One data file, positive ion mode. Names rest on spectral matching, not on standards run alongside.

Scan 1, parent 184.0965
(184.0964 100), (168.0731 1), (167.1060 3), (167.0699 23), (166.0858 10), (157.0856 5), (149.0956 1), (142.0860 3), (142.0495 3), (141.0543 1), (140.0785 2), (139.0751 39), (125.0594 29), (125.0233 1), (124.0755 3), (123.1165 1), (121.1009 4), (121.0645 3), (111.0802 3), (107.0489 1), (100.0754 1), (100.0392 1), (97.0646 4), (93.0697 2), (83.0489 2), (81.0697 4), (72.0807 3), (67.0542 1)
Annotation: Likely formula C9H13NO3 ([M+H]+, ion C9H14NO3+). Confidence 0.92. RT = 249 s.
Annotated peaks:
- 184.0964 C9H14NO3+ precursor
- 167.0699 C9H11O3+
- 166.0858 C9H12NO2+
- 157.0856 C8H13O3+
- 142.0860 C7H12NO2+
- 142.0495 C6H8NO3+
- 139.0751 C8H11O2+
- 125.0594 C7H9O2+
- 124.0755 C7H10NO+
- 121.0645 C8H9O+
- 111.0802 C7H11O+
- 97.0646 C6H9O+
- 93.0697 C7H9+
- 83.0489 C5H7O+
- 81.0697 C6H9+
- 72.0807 C4H10N+
Structure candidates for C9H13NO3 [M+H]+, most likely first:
- 3-Aipta, CC(=O)C1=C(O)C(C(C)C)NC1=O: 15%
- something else: 85%

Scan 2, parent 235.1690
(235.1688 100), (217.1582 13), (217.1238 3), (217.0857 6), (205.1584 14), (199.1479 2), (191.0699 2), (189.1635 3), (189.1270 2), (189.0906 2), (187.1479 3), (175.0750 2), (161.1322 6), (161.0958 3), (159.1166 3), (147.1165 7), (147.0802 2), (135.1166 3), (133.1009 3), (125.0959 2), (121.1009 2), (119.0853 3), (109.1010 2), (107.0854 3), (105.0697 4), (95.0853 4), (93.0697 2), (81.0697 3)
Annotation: The ion is C15H23O2+. Confidence 1.00. RT = 252 s.
Annotated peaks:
- 235.1688 C15H23O2+ precursor
- 217.1582 C15H21O+
- 205.1584 C14H21O+
- 199.1479 C15H19+
- 189.1635 C14H21+
- 189.1270 C13H17O+
- 187.1479 C14H19+
- 161.1322 C12H17+
- 161.0958 C11H13O+
- 159.1166 C12H15+
- 147.0802 C10H11O+
- 135.1166 C10H15+
- 125.0959 C8H13O+
- 119.0853 C9H11+
- 109.1010 C8H13+
- 107.0854 C8H11+
- 105.0697 C8H9+
- 95.0853 C7H11+
- 93.0697 C7H9+
- 81.0697 C6H9+

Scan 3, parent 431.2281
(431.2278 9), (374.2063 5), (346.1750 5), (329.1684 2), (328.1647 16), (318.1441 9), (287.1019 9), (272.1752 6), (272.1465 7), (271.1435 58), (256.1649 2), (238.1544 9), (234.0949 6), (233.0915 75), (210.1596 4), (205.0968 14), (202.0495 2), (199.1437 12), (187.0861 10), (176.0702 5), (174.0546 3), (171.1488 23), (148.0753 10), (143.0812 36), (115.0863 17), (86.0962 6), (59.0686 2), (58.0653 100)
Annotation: Likely formula C22H30N4O5 ([M+H]+, ion C22H31N4O5+). Confidence 0.98. RT = 253 s.
Annotated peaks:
- 431.2278 C22H31N4O5+ precursor
- 374.2063 C20H28N3O4+
- 346.1750 C18H24N3O4+
- 328.1647 C18H22N3O3+
- 318.1441 C16H20N3O4+
- 287.1019 C15H15N2O4+
- 272.1752 C16H22N3O+
- 271.1435 C16H19N2O2+
- 238.1544 C12H20N3O2+
- 233.0915 C12H13N2O3+
- 205.0968 C11H13N2O2+
- 199.1437 C10H19N2O2+
- 187.0861 C11H11N2O+
- 176.0702 C10H10NO2+
- 171.1488 C9H19N2O+
- 148.0753 C9H10NO+
- 143.0812 C6H11N2O2+
- 115.0863 C5H11N2O+
- 86.0962 C5H12N+
- 58.0653 C3H8N+

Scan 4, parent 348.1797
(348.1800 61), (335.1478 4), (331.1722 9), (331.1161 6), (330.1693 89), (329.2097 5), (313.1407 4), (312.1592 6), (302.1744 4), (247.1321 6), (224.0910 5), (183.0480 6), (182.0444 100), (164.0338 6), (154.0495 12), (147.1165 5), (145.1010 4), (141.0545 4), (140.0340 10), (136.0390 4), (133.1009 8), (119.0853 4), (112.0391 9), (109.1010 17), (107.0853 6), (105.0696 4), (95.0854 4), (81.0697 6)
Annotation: The ion is C19H26NO5+. Confidence 1.00. RT = 253 s.
Annotated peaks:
- 348.1800 C19H26NO5+ precursor
- 330.1693 C19H24NO4+
- 312.1592 C19H22NO3+
- 302.1744 C18H24NO3+
- 247.1321 C15H19O3+
- 224.0910 C11H14NO4+
- 182.0444 C8H8NO4+
- 164.0338 C8H6NO3+
- 154.0495 C7H8NO3+
- 145.1010 C11H13+
- 140.0340 C6H6NO3+
- 119.0853 C9H11+
- 112.0391 C5H6NO2+
- 109.1010 C8H13+
- 107.0853 C8H11+
- 95.0854 C7H11+
- 81.0697 C6H9+

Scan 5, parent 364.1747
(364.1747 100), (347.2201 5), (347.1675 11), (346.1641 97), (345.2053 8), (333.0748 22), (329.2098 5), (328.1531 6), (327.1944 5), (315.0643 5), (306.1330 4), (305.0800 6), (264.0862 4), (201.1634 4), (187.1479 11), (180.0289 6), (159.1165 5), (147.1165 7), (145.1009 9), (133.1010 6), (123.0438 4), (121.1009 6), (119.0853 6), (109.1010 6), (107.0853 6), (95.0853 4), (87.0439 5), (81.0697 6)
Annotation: Formula C19H25NO6 ([M+H]+), rings plus double bonds: 8. No structure assigned. RT = 253 s.
Annotated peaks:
- 364.1747 C19H26NO6+ precursor
- 346.1641 C19H24NO5+
- 328.1531 C19H22NO4+
- 306.1330 C16H20NO5+
- 264.0862 C13H14NO5+
- 201.1634 C15H21+
- 187.1479 C14H19+
- 180.0289 C8H6NO4+
- 159.1165 C12H15+
- 145.1009 C11H13+
- 123.0438 C7H7O2+
- 119.0853 C9H11+
- 109.1010 C8H13+
- 107.0853 C8H11+
- 95.0853 C7H11+
- 87.0439 C4H7O2+
- 81.0697 C6H9+

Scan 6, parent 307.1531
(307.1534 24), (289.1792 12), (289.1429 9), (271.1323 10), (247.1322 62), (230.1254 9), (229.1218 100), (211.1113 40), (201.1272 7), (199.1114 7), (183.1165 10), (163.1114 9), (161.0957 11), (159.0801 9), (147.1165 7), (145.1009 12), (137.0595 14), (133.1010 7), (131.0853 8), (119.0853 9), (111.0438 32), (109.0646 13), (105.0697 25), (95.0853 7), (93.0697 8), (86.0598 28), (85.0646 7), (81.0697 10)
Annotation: The ion is C17H23O5+. Confidence 1.00. RT = 255 s.
Annotated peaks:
- 307.1534 C17H23O5+ precursor
- 289.1429 C17H21O4+
- 271.1323 C17H19O3+
- 247.1322 C15H19O3+
- 229.1218 C15H17O2+
- 211.1113 C15H15O+
- 201.1272 C14H17O+
- 199.1114 C14H15O+
- 183.1165 C14H15+
- 163.1114 C11H15O+
- 161.0957 C11H13O+
- 159.0801 C11H11O+
- 145.1009 C11H13+
- 137.0595 C8H9O2+
- 131.0853 C10H11+
- 119.0853 C9H11+
- 111.0438 C6H7O2+
- 109.0646 C7H9O+
- 105.0697 C8H9+
- 95.0853 C7H11+
- 93.0697 C7H9+
- 85.0646 C5H9O+
- 81.0697 C6H9+

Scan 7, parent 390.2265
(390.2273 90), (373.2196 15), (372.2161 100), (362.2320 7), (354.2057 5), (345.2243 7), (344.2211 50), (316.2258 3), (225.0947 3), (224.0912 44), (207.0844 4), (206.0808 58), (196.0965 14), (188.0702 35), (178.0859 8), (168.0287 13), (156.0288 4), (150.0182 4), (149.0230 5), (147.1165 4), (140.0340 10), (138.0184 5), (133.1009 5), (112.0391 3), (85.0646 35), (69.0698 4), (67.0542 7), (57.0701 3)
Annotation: The ion is C22H32NO5+. Confidence 0.99. RT = 255 s.
Annotated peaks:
- 390.2273 C22H32NO5+ precursor
- 372.2161 C22H30NO4+
- 362.2320 C21H32NO4+
- 354.2057 C22H28NO3+
- 344.2211 C21H30NO3+
- 224.0912 C11H14NO4+
- 206.0808 C11H12NO3+
- 196.0965 C10H14NO3+
- 188.0702 C11H10NO2+
- 178.0859 C10H12NO2+
- 168.0287 C7H6NO4+
- 150.0182 C7H4NO3+
- 149.0230 C8H5O3+
- 140.0340 C6H6NO3+
- 138.0184 C6H4NO3+
- 85.0646 C5H9O+
- 69.0698 C5H9+
- 67.0542 C5H7+

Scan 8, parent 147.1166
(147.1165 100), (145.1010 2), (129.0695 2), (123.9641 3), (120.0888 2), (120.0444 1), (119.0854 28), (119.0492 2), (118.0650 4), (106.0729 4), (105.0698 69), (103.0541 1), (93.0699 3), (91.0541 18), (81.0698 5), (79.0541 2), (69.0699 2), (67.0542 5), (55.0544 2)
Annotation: The ion is C11H15+. Confidence 1.00. RT = 255 s.
Annotated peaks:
- 119.0854 C9H11+
- 105.0698 C8H9+
- 91.0541 C7H7+
- 81.0698 C6H9+
- 67.0542 C5H7+

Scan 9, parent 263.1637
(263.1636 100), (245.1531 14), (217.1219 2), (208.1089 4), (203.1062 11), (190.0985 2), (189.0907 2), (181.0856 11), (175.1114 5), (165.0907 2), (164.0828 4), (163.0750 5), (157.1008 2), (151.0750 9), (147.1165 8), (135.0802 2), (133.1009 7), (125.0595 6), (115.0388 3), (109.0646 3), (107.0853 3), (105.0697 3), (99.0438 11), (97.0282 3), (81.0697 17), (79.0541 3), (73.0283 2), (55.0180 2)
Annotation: Likely formula C16H22O3 ([M+H]+, ion C16H23O3+). Confidence 0.87. RT = 256 s.
Annotated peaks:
- 263.1636 C16H23O3+ precursor
- 245.1531 C16H21O2+
- 217.1219 C14H17O2+
- 208.1089 C12H16O3+•
- 203.1062 C13H15O2+
- 190.0985 C12H14O2+•
- 189.0907 C12H13O2+
- 181.0856 C10H13O3+
- 175.1114 C12H15O+
- 165.0907 C10H13O2+
- 164.0828 C10H12O2+•
- 163.0750 C10H11O2+
- 157.1008 C12H13+
- 151.0750 C9H11O2+
- 135.0802 C9H11O+
- 125.0595 C7H9O2+
- 115.0388 C5H7O3+
- 109.0646 C7H9O+
- 107.0853 C8H11+
- 105.0697 C8H9+
- 99.0438 C5H7O2+
- 97.0282 C5H5O2+
- 81.0697 C6H9+
- 79.0541 C6H7+
- 73.0283 C3H5O2+
- 55.0180 C3H3O+

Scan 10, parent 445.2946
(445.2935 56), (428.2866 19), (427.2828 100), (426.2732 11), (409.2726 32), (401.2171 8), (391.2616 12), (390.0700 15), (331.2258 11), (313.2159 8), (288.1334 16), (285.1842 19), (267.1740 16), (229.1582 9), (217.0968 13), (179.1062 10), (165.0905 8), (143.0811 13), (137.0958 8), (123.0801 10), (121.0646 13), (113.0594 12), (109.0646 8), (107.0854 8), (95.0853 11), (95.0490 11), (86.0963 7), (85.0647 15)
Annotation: The ion is C27H41O5+. Class: Steroids and steroid derivatives. Confidence 1.00. RT = 259 s.
Annotated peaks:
- 445.2935 C27H41O5+ precursor
- 427.2828 C27H39O4+
- 409.2726 C27H37O3+
- 391.2616 C27H35O2+
- 331.2258 C21H31O3+
- 313.2159 C21H29O2+
- 285.1842 C19H25O2+
- 267.1740 C19H23O+
- 229.1582 C16H21O+
- 179.1062 C11H15O2+
- 165.0905 C10H13O2+
- 137.0958 C9H13O+
- 123.0801 C8H11O+
- 121.0646 C8H9O+
- 113.0594 C6H9O2+
- 109.0646 C7H9O+
- 107.0854 C8H11+
- 95.0853 C7H11+
- 95.0490 C6H7O+
- 85.0647 C5H9O+

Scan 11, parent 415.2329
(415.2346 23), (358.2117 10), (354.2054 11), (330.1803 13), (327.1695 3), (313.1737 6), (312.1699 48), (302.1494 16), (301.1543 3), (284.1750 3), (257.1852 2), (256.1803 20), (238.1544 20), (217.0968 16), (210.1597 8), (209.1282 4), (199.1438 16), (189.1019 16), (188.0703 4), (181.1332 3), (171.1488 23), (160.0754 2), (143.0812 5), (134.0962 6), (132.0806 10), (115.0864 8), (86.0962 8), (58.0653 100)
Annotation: Tentoxin, C22H30N4O4, [M+H]+, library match (level 2). SMILES CC(C)CC1NC(=O)C(C)N(C)C(=O)CNC(=O)C(=Cc2ccccc2)N(C)C1=O A positional isomer or stereoisomer could give the same spectrum. RT = 259 s.
Annotated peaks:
- 415.2346 C22H31N4O4+ precursor
- 358.2117 C20H28N3O3+
- 330.1803 C18H24N3O3+
- 327.1695 C19H23N2O3+
- 312.1699 C18H22N3O2+
- 302.1494 C16H20N3O3+
- 301.1543 C17H21N2O3+
- 284.1750 C17H22N3O+
- 256.1803 C16H22N3+
- 238.1544 C12H20N3O2+
- 217.0968 C12H13N2O2+
- 210.1597 C11H20N3O+
- 199.1438 C10H19N2O2+
- 189.1019 C11H13N2O+
- 188.0703 C11H10NO2+
- 181.1332 C10H17N2O+
- 171.1488 C9H19N2O+
- 160.0754 C10H10NO+
- 143.0812 C6H11N2O2+
- 132.0806 C9H10N+
- 115.0864 C5H11N2O+
- 86.0962 C5H12N+
- 58.0653 C3H8N+

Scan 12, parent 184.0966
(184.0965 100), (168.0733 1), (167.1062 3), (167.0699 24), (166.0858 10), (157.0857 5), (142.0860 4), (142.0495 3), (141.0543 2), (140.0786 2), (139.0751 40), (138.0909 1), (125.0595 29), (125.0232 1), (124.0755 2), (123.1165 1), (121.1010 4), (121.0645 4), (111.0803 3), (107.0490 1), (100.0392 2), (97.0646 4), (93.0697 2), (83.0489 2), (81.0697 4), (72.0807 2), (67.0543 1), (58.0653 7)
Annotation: Likely formula C9H13NO3 ([M+H]+, ion C9H14NO3+). Confidence 0.92. RT = 259 s.
Annotated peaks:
- 184.0965 C9H14NO3+ precursor
- 167.0699 C9H11O3+
- 166.0858 C9H12NO2+
- 157.0857 C8H13O3+
- 142.0860 C7H12NO2+
- 142.0495 C6H8NO3+
- 141.0543 C7H9O3+
- 139.0751 C8H11O2+
- 125.0595 C7H9O2+
- 124.0755 C7H10NO+
- 121.0645 C8H9O+
- 111.0803 C7H11O+
- 100.0392 C4H6NO2+
- 97.0646 C6H9O+
- 93.0697 C7H9+
- 83.0489 C5H7O+
- 81.0697 C6H9+
- 72.0807 C4H10N+
- 58.0653 C3H8N+
Structure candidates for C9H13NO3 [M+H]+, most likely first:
- 3-Aipta, CC(=O)C1=C(O)C(C(C)C)NC1=O: 15%
- something else: 85%

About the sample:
Organism: Alternaria
Mass spectrometer: Q Exactive
Time: 3 weeks
Method: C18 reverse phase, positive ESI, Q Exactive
Extract: ethyl acetate
Material: fungal culture extract
Dataset: Chemical and Genetic Fungal Diversity
